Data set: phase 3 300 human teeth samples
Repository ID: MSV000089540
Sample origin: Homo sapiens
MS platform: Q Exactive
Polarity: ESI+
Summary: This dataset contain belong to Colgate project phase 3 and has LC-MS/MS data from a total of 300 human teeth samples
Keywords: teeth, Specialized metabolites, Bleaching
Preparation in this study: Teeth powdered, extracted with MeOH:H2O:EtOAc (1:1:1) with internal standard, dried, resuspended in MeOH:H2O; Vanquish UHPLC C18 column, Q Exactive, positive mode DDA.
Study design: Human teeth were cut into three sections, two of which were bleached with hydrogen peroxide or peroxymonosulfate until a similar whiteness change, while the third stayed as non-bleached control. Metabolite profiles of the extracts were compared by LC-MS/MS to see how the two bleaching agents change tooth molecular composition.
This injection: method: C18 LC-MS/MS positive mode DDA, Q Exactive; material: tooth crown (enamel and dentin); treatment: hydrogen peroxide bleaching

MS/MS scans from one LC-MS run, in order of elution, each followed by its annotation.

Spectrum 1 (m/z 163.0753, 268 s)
MAIN PEAKS (> 10 %): 105.0337 [C7H5O+ (loss of C3H6O)] 116.0708 163.0753 [C10H11O2+ precursor]
OTHER PEAKS (≤ 10 %): 57.0706 57.9296 89.0601 121.1016 156.8109 157.1073
Composition C10H11O2+; not identified further.
Ranked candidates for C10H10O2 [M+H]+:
Benzoylacetone, CC(=O)CC(=O)c1ccccc1: 0.48
Allyl benzoate, C=CCOC(=O)c1ccccc1: 0.10
something else: 0.42

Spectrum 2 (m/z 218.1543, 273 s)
MAIN PEAKS (> 10 %): 131.0497 [C9H7O+ (loss of C5H13N)] 218.1541 [C14H20NO+ precursor]
OTHER PEAKS (≤ 10 %): 75.9716 91.0544 [C7H7+ (loss of C7H13NO)] 97.0648 [C6H9O+ (loss of C8H11N)] 105.0702 [C8H9+ (loss of C6H11NO)] 106.0135 123.0801 [C8H11O+ (loss of C6H9N)] 124.0410 132.0531 141.0901 148.0759 [C9H10NO+ (loss of C5H10)] 155.1072 159.1173 [C12H15+ (loss of C2H5NO)] 162.0918 [C10H12NO+ (loss of C4H8)] 173.1331 [C13H17+ (loss of CH3NO)] 176.1070 [C11H14NO+ (loss of C3H6)] 183.1022 201.1121
Likely formula C14H19NO ([M+H]+, ion C14H20NO+). Likely class: Cinnamic acids and derivatives.
Ranked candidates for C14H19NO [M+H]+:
N-(2-methylbutyl)-3-phenylprop-2-enamide, CCC(C)CNC(=O)C=Cc1ccccc1: 0.17
N-pentyl-3-phenylprop-2-enamide, CCCCCNC(=O)C=Cc1ccccc1: 0.12
N-(3-methylbutyl)-3-phenylprop-2-enamide, CC(C)CCNC(=O)C=Cc1ccccc1: 0.06
something else: 0.65

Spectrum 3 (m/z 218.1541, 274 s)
MAIN PEAKS (> 10 %): 81.0701 [C6H9+ (loss of C8H11NO)] 88.1123 [C5H14N+ (loss of C9H6O)] 105.0701 [C8H9+ (loss of C6H11NO)] 122.0967 [C8H12N+ (loss of C6H8O)]
OTHER PEAKS (≤ 10 %): 56.9061 60.9408 71.0861 [C5H11+ (loss of C9H9NO)] 74.0966 90.9767 95.0850 [C7H11+ (loss of C7H9NO)] 106.0736 119.0860 [C9H11+ (loss of C5H9NO)] 121.1023 [C9H13+ (loss of C5H7NO)] 123.0803 [C8H11O+ (loss of C6H9N)] 132.0527 150.0921 [C9H12NO+ (loss of C5H8)] 164.1435 [C11H18N+ (loss of C3H2O)] 175.1125 178.1225 [C11H16NO+ (loss of C3H4)]
Likely formula C14H19NO ([M+H]+, ion C14H20NO+).
